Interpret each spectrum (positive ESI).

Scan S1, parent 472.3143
86.0967; 100% C5H12N+
141.1020; 8% C7H13N2O+
155.1182; 13% C8H15N2O+
165.0914; 3%
183.1130; 14% C9H15N2O2+
200.1397; 78% C9H18N3O2+
209.1650; 5% C12H21N2O+
211.1081; 3%
227.1751; 3%
228.1347; 40% C10H18N3O3+
229.1548; 3%
236.1768; 3%
245.1862; 19% C12H25N2O3+
282.1817; 6% C14H24N3O3+
296.1951; 2%
323.2082; 6% C16H27N4O3+
341.2187; 33% C16H29N4O4+
440.1787; 3%
Call: Likely formula C22H41N5O6 ([M+H]+, ion C22H42N5O6+). RT 2.4 min.

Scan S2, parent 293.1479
86.0966; 54% C5H12N+
120.0809; 21% C8H10N+
135.1231; 3%
156.9958; 4%
180.1023; 53% C10H14NO2+
196.0946; 35% C8H15NNaO3+ (loss of C5H7NO)
209.9690; 3%
293.1480; 100% C13H22N2NaO4+ (precursor)
Call: Likely formula C13H22N2O4 ([M+Na]+, ion C13H22N2NaO4+). Likely class: Carboxylic acids and derivatives. RT 2.5 min.
Possible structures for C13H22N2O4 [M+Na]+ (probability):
- CC(=O)NC(CC(C)C)C(=O)N1CCCC1C(=O)O: 0.06
- CCC(C)C(NC(C)=O)C(=O)N1CCCC1C(=O)O (in silico): 0.05
- something else: 0.89

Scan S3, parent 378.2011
86.0966; 3% C5H12N+
116.0708; 2% C5H10NO2+
120.0809; 3% C8H10N+
138.0526; 10% C5H9NNaO2+
182.0784; 7% C7H13NNaO3+
235.1422; 5% C11H20N2NaO2+
263.1362; 2% C12H20N2NaO3+
265.1142; 2%
281.1476; 34% C12H22N2NaO4+ (loss of C5H7NO)
281.1790; 2%
310.8595; 2%
348.9849; 1%
360.1848; 1%
378.2001; 100% C17H29N3NaO5+ (precursor)
Call: Likely formula C17H29N3O5 ([M+Na]+, ion C17H29N3NaO5+). Likely class: Carboxylic acids and derivatives. RT 2.5 min.

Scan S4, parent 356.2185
86.0967; 16% C5H12N+
110.0714; 5% C5H8N3+
116.0707; 100% C5H10NO2+
126.0224; 2%
132.1023; 4% C6H14NO2+
197.1289; 3%
229.1214; 2%
229.1551; 3%
231.1376; 5% C15H19O2+
241.1553; 4% C12H21N2O3+
243.1710; 3%
310.2493; 3%
310.8607; 3%
324.1324; 13%
Call: Likely formula C17H29N3O5 ([M+H]+, ion C17H30N3O5+). Likely class: Carboxylic acids and derivatives. RT 2.5 min.

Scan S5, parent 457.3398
86.0967; 100% C5H12N+
132.1022; 4% C6H14NO2+
185.1652; 47% C10H21N2O+
199.1809; 14% C11H23N2O+
213.1601; 37% C11H21N2O2+
227.1759; 10% C12H23N2O2+
231.1708; 6% C11H23N2O3+
245.1864; 37% C12H25N2O3+
326.2445; 6% C17H32N3O3+
Call: Likely formula C23H44N4O5 ([M+H]+, ion C23H45N4O5+). RT 2.5 min.

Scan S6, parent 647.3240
86.0967; 11% C5H12N+
157.0977; 21% C7H13N2O2+
159.0920; 6% C10H11N2+
173.1290; 3%
183.1496; 100% C10H19N2O+
188.0705; 19% C11H10NO2+
201.1231; 2%
205.0990; 28%
211.1445; 60% C11H19N2O2+
233.0957; 12%
301.1586; 3%
318.1816; 16% C17H24N3O3+
330.1488; 3%
415.2346; 65%
443.2312; 3%
Call: Likely formula C31H46N6O7S ([M+H]+, ion C31H47N6O7S+). RT 2.6 min.

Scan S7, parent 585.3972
86.0965; 82% C5H12N+
143.1188; 20% C7H15N2O+
157.1338; 67% C8H17N2O+
171.1137; 24% C8H15N2O2+
185.1286; 57% C9H17N2O2+
185.1654; 11% C10H21N2O+
213.1599; 11% C11H21N2O2+
225.1955; 8%
231.1709; 15% C11H23N2O3+
242.1500; 100% C11H20N3O3+
270.1827; 26%
284.1991; 10%
327.2394; 36% C16H31N4O3+
341.2193; 36% C16H29N4O4+
355.2344; 30% C17H31N4O4+
426.3101; 13% C23H42N2O5+•
454.3052; 18%
565.6890; 9%
Call: Likely formula C28H52N6O7 ([M+H]+, ion C28H53N6O7+). RT 2.6 min.

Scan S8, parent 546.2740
86.0966; 61% C5H12N+
104.0530; 75% C4H10NS+
110.0714; 18% C5H8N3+
156.0771; 15% C6H10N3O2+
159.0918; 10% C10H11N2+
181.0976; 19% C9H13N2O2+
183.1495; 72% C10H19N2O+
188.0708; 28% C11H10NO2+
201.1060; 36% C9H17N2OS+
205.0976; 32% C11H13N2O2+
211.1443; 36% C11H19N2O2+
229.1006; 25%
294.1820; 20% C15H24N3O3+
318.1812; 26% C17H24N3O3+
324.1749; 8%
342.1852; 100%
415.2343; 27% C22H31N4O4+
546.2743; 56% C27H40N5O5S+ (precursor)
Call: Likely formula C27H39N5O5S ([M+H]+, ion C27H40N5O5S+). RT 2.7 min.
Possible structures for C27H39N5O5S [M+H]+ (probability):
- CSCCC(N)C(=O)N1CCCC1C(=O)NC(CC(C)C)C(=O)NC(Cc1c[nH]c2ccccc12)C(=O)O (in silico): 0.08
- CCC(C)C(NC(=O)C1CCCN1C(=O)C(N)CCSC)C(=O)NC(Cc1c[nH]c2ccccc12)C(=O)O (in silico): 0.06
- something else: 0.86

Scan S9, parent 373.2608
86.0966; 26% C5H12N+
100.0757; 6% C5H10NO+
144.0810; 100% C10H10N+
161.1074; 37% C10H13N2+
167.1543; 3%
195.1495; 4% C11H19N2O+
196.1334; 10% C11H18NO2+
213.1599; 28% C11H21N2O2+
232.0953; 4%
234.0757; 3%
274.1917; 64% C16H24N3O+ (loss of C5H9NO)
356.2339; 9% C21H30N3O2+ (loss of NH3)
373.2601; 35% C21H33N4O2+ (precursor)
Call: Likely formula C21H32N4O2 ([M+H]+, ion C21H33N4O2+). Likely class: Carboxylic acids and derivatives. RT 2.7 min.

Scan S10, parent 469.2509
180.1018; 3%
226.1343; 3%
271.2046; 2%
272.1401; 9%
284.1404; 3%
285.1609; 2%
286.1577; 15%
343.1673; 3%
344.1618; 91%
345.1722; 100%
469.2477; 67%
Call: No confident match or formula. RT 2.7 min.

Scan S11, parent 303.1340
124.0759; 21% C7H10NO+
138.0915; 3%
180.1021; 100% C10H14NO2+
212.1073; 3%
214.1241; 2%
215.0813; 3%
228.0889; 2%
229.1003; 2%
229.1340; 16% C14H17N2O+ (loss of C2H2O3)
240.1022; 2%
243.1132; 17% C14H15N2O2+ (loss of C2H4O2)
257.1288; 92% C15H17N2O2+ (loss of CH2O2)
259.1446; 4%
285.1237; 65% C16H17N2O3+ (loss of H2O)
303.1343; 19% C16H19N2O4+ (precursor)
Call: Composition C16H19N2O4+; not identified further. RT 2.8 min.

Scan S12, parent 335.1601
166.0867; 3%
210.1133; 3%
212.1076; 2%
214.1238; 2%
229.1342; 10% C14H17N2O+
243.1132; 15% C14H15N2O2+ (loss of C3H8O3)
257.1288; 100% C15H17N2O2+ (loss of C2H6O3)
259.1452; 5% C15H19N2O2+ (loss of C2H4O3)
285.1237; 84% C16H17N2O3+ (loss of CH6O2)
299.2013; 2%
303.1343; 64% C16H19N2O4+ (loss of CH4O)
Call: Likely formula C17H22N2O5 ([M+H]+, ion C17H23N2O5+). RT 2.8 min.

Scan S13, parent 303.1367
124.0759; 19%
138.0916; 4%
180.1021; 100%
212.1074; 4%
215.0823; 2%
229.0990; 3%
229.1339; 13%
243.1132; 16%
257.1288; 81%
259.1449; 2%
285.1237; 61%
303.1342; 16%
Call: Unassigned. RT 2.8 min.

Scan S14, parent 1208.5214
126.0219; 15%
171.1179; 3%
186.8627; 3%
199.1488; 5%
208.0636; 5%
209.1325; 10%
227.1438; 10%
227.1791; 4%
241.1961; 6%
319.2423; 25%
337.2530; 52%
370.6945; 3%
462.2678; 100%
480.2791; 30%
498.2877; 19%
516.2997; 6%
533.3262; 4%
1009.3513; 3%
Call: Not annotated. RT 2.8 min.

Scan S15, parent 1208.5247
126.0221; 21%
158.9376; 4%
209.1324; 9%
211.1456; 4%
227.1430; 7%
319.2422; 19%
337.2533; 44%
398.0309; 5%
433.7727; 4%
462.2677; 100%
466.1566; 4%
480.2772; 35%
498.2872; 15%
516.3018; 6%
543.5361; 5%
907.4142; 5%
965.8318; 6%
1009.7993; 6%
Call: Unknown. RT 2.8 min.

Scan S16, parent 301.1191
95.9960; 2%
110.0242; 3%
121.1015; 3%
138.0871; 3%
148.0754; 3%
210.0906; 2%
212.0939; 7%
213.1021; 9% C13H13N2O+ (loss of C3H4O3)
226.0741; 8%
227.1187; 13% C14H15N2O+ (loss of C2H2O3)
240.0899; 9%
241.0975; 75% C14H13N2O2+ (loss of C2H4O2)
255.1132; 98% C15H15N2O2+ (loss of CH2O2)
283.1080; 100% C16H15N2O3+ (loss of H2O)
301.1187; 19% C16H17N2O4+ (precursor)
Call: Likely formula C16H16N2O4 ([M+H]+, ion C16H17N2O4+). RT 2.9 min.
Possible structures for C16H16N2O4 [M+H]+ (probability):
- C=CC1=C(C)C(=CC2=NC(=O)C(CCC(=O)O)=C2C)NC1=O: 0.16
- something else: 0.84

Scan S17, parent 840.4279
130.0660; 10% C9H8N+
136.0759; 35% C8H10NO+
156.0810; 13% C11H10N+
159.0919; 34% C10H11N2+
229.1551; 62% C11H21N2O3+
235.1444; 14% C13H19N2O2+
248.1075; 13% C17H14NO+
250.1236; 15% C17H16NO+
260.1071; 18% C18H14NO+
277.1342; 14% C18H17N2O+
305.1291; 53% C19H17N2O2+
322.1559; 100% C19H20N3O2+
333.1257; 9%
350.1509; 82% C20H20N3O3+
468.1940; 9%
513.2139; 63%
584.2906; 10% C38H38N3O3+
612.2847; 11% C34H38N5O6+
Call: Likely formula C45H57N7O9 ([M+H]+, ion C45H58N7O9+). RT 2.9 min.

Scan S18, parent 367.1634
173.0579; 2%
210.1362; 4%
211.1125; 4% C15H15O+
212.1156; 11% C10H16N2O3+•
250.1677; 4%
252.0998; 5% C14H15NNaO2+
267.1749; 5%
268.1782; 54%
270.1105; 91% C14H17NNaO3+ (loss of C5H7NO)
286.1887; 14%
314.1836; 11%
332.1942; 21%
367.1636; 100% C19H24N2NaO4+ (precursor)
Call: Likely formula C19H24N2O4 ([M+Na]+, ion C19H24N2NaO4+). Likely class: Carboxylic acids and derivatives. RT 3.0 min.
Possible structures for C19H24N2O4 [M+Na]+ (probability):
- O=C(O)C1CCCN1C(=O)C1CCCN1C(=O)CCc1ccccc1 (in silico): 0.21
- something else: 0.79

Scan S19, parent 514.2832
95.0857; 11% C7H11+
119.0859; 10% C9H11+
126.0222; 100% C2H8NO3S+
133.1014; 12% C10H13+
159.1171; 13% C12H15+
208.0648; 15% C7H14NO4S+
211.1484; 15% C16H19+
225.1643; 11% C17H21+
229.1587; 12% C16H21O+
243.1754; 15% C17H23O+
307.2419; 10%
317.2260; 11% C24H29+
325.2550; 9%
335.2379; 56% C24H31O+
353.2483; 73% C24H33O2+
460.2510; 20% C26H38NO4S+ (loss of 3 H2O)
478.2632; 52% C26H40NO5S+ (loss of 2 H2O)
496.2733; 14% C26H42NO6S+ (loss of H2O)
Call: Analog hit: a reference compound | CC(CCC(=O)NCCS(=O)(=O)O)C1CCC2C3C=CC4CC(=O)CCC4(C)C3CC(O)C12C | [M+H]+ | delta +18.0106 | +H2O. That gives C26H44NO7S+. Suggests water added: a hydrated form, or a less dehydrated ion of the same compound. Treat the relationship as a lead only. RT 3.0 min.

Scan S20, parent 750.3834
86.0967; 43% C5H12N+
120.0810; 75% C8H10N+
132.0810; 11% C9H10N+
143.1183; 17% C7H15N2O+
144.0813; 17% C10H10N+
159.0920; 100% C10H11N2+
170.0602; 17% C11H8NO+
217.0980; 11% C12H13N2O2+
235.1093; 24%
263.1033; 71%
286.1404; 13%
301.1551; 84% C17H21N2O3+
318.1818; 57% C17H24N3O3+
320.1249; 85%
387.2047; 17%
405.2136; 36%
433.2083; 17% C21H29N4O6+
619.2858; 11% C32H39N6O7+
Call: Likely formula C38H51N7O9 ([M+H]+, ion C38H52N7O9+). RT 3.1 min.

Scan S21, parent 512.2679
95.0858; 8% C7H11+
105.0701; 10% C8H9+
126.0222; 100% C2H8NO3S+
145.1015; 7% C11H13+
147.1169; 10% C11H15+
159.1166; 10% C12H15+
175.1118; 7% C12H15O+
208.0648; 16% C7H14NO4S+
305.2263; 11%
323.2393; 14%
333.2210; 14% C24H29O+
351.2326; 18% C24H31O2+
369.2433; 28% C24H33O3+
448.2526; 20%
458.2370; 10%
466.2629; 14%
476.2477; 28% C26H38NO5S+ (loss of 2 H2O)
494.2574; 16% C26H40NO6S+ (loss of H2O)
Call: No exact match. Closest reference: taurohyocholic acid, CC(CCC(=O)NCCS(=O)(=O)O)C1CCC2C3C(O)C(O)C4CC(O)CCC4(C)C3CCC12C ([M+H-H2O]+ 498.2884), shifted by +13.9793 (+O -H2). Ion formula C26H42NO7S+. The link is tentative. RT 3.1 min.

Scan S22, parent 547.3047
105.0698; 7% C8H9+
126.0221; 73% C2H8NO3S+
147.1174; 5% C11H15+
159.1173; 5% C12H15+
208.0639; 18% C7H14NO4S+
305.2274; 11%
315.2107; 6% C16H31N2O2S+
323.2374; 19%
333.2216; 16%
344.1887; 6% C17H30NO4S+
351.2325; 25%
369.2430; 21%
448.2514; 36% C25H38NO4S+ (loss of CH9NO4)
458.2357; 16% C26H36NO4S+ (loss of H11NO4)
466.2624; 27% C25H40NO5S+ (loss of CH7NO3)
476.2474; 55% C26H38NO5S+ (loss of H9NO3)
494.2577; 65% C26H40NO6S+ (loss of 2 H2O + NH3)
512.2682; 100% C26H42NO7S+ (loss of H2O + NH3)
Call: Tentative composition C26H47N2O8S+. RT 3.1 min.

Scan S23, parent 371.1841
157.1017; 3%
159.1174; 3%
197.1329; 3%
211.1490; 4%
225.1637; 2%
335.2382; 5%
353.1731; 100% C20H26NaO4+ (loss of H2O)
353.2425; 18%
371.1843; 47% C20H28NaO5+ (precursor)
Call: Likely formula C20H28O5 ([M+Na]+, ion C20H28NaO5+). RT 3.1 min.

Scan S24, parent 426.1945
97.1013; 4%
109.1014; 4%
125.0962; 3%
126.0220; 10% C2H8NO3S+
149.0962; 8% C10H13O+
165.0912; 100% C10H13O2+
177.0910; 10% C11H13O2+
189.0910; 6% C12H13O2+
191.1062; 5% C12H15O2+
203.1068; 17% C13H15O2+
205.1220; 6% C13H17O2+
208.0647; 6% C7H14NO4S+
255.1743; 4%
273.1508; 5%
273.1815; 5%
283.1694; 15% C19H23O2+
301.1802; 27% C19H25O3+
426.1943; 16% C21H32NO6S+ (precursor)
Call: Composition C21H32NO6S+; not identified further. RT 3.1 min.

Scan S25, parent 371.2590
95.0857; 43% C7H11+
105.0700; 8% C8H9+
119.0857; 8% C9H11+
145.1022; 8% C11H13+
157.1019; 11% C12H13+
159.1171; 10% C12H15+
169.1021; 11% C13H13+
183.1178; 7% C14H15+
197.1334; 12% C15H17+
211.1482; 44% C16H19+
252.1884; 19% C19H24+•
253.1956; 14% C19H25+
270.1992; 14%
271.2064; 8%
317.2273; 12% C24H29+ (loss of 3 H2O)
335.2376; 47% C24H31O+ (loss of 2 H2O)
353.2480; 100% C24H33O2+ (loss of H2O)
371.2589; 61% C24H35O3+ (precursor)
Call: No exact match. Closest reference: 3a,4b,7a-trihydroxy-5b-cholanoic acid, CC(CCC(=O)O)C1CCC2C3C(O)CC4C(O)C(O)CCC4(C)C3CCC12C ([M+H-2H2O]+ 373.2737), shifted by -2.0157 (-H2). Ion formula C24H35O3+. The scaffold is a hypothesis. RT 3.3 min.

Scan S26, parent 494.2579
119.0857; 4% C9H11+
126.0222; 32% C2H8NO3S+
155.0857; 6%
173.0966; 6% C12H13O+
183.1171; 4% C14H15+
197.1327; 6% C15H17+
199.1483; 5% C15H19+
208.0639; 4% C7H14NO4S+
209.1329; 100% C16H17+
223.1488; 4% C17H19+
227.1434; 10% C16H19O+
275.1799; 5%
293.1900; 5%
315.2114; 11%
333.2219; 33% C24H29O+
351.2326; 27% C24H31O2+
458.2355; 6%
476.2473; 28% C26H38NO5S+ (loss of H2O)
Call: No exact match. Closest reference: Taurocholic acid, CC(CCC(=O)NCCS(=O)(=O)O)C1CCC2C3C(O)CC4CC(O)CCC4(C)C3CC(O)C12C ([M+H-2H2O]+ 480.2778), shifted by +13.9793 (+O -H2). That gives C26H40NO6S+. Treat the relationship as a lead only. RT 3.4 min.

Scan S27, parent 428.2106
95.0854; 2%
109.1015; 3%
123.1169; 5% C9H15+
124.1203; 3%
126.0220; 6% C2H8NO3S+
137.0961; 3%
165.0913; 100% C10H13O2+
166.0947; 79%
206.0491; 2%
276.1259; 7% C12H22NO4S+
277.1299; 11%
304.1989; 2%
Call: Composition C21H34NO6S+; not identified further. Likely class: Benzopyrans. RT 3.4 min.

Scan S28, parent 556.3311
95.0857; 23%
97.1014; 16%
126.0221; 80% C2H8NO3S+
147.1171; 17% C11H15+
159.1169; 27% C12H15+
161.1330; 24% C12H17+
199.1485; 19% C15H19+
211.1486; 19% C16H19+
251.1793; 19% C19H23+
253.1953; 47% C19H25+
267.2112; 26% C20H27+
269.1906; 47% C19H25O+
349.2896; 31% C26H37+
367.3001; 25% C26H39O+
377.2841; 80% C27H37O+
395.2952; 58% C27H39O2+
502.2991; 89% C29H44NO4S+ (loss of 3 H2O)
520.3091; 100% C29H46NO5S+ (loss of 2 H2O)
Call: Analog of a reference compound (CC(C=CC(=O)NCCS(=O)(=O)O)C1CCC2C3C(O)C(O)C4CC(O)CCC4(C)C3CCC12C); mass difference +42.0470, +C3H6. Formula C29H49NO7S, [M+H]+. The link is tentative. RT 3.7 min.

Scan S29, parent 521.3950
81.0703; 3% C6H9+
84.0810; 65% C5H10N+
126.0220; 3%
129.1025; 3% C6H13N2O+
130.0866; 14% C6H12NO2+
147.1131; 12% C6H15N2O2+
215.1800; 4% C16H23+
227.1803; 3% C17H23+
229.1570; 5%
310.8840; 4%
321.2586; 8%
337.2490; 2%
339.2686; 9%
422.3432; 14% C29H44NO+ (loss of CH9NO4)
453.2595; 7%
485.3744; 65% C30H49N2O3+ (loss of 2 H2O)
503.3851; 47% C30H51N2O4+ (loss of H2O)
521.3954; 100% C30H53N2O5+ (precursor)
Call: Likely formula C30H52N2O5 ([M+H]+, ion C30H53N2O5+). Likely class: Steroids and steroid derivatives. RT 3.7 min.

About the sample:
Organism: Mus musculus
MS platform: Q Exactive
Study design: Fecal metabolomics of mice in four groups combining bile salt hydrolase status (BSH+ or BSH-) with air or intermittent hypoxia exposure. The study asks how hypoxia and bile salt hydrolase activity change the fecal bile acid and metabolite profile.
Material: feces
Study: IHCair BSH mouse fecal QE
